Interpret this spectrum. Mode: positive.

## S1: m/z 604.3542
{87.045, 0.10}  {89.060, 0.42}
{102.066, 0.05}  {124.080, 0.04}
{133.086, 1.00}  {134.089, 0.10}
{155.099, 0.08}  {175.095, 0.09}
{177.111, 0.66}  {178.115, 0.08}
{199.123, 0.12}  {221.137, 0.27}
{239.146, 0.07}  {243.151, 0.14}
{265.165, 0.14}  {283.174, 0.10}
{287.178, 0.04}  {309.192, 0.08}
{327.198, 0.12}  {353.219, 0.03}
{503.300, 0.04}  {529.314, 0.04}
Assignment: Ion C26H54NO14+; neutral C26H50O14, RDBE 2; structure open. Retention 218 s.
Annotated peaks: 87.045 C4H7O2+ | 89.060 C4H9O2+ | 133.086 C6H13O3+ | 175.095 C8H15O4+ | 177.111 C8H17O4+ | 221.137 C10H21O5+ | 239.146 C10H23O6+ | 265.165 C12H25O6+ | 283.174 C12H27O7+ | 287.178 C22H23+ | 309.192 C14H29O7+

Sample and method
Organism or sample type: Homo sapiens
Acquired on: maXis
Method: C18 reverse phase, ESI positive, maXis
Material: facial skin swab
Clinical group: healthy
Extract: ethanol-water 1:1
Dataset: Shiseido skin samples
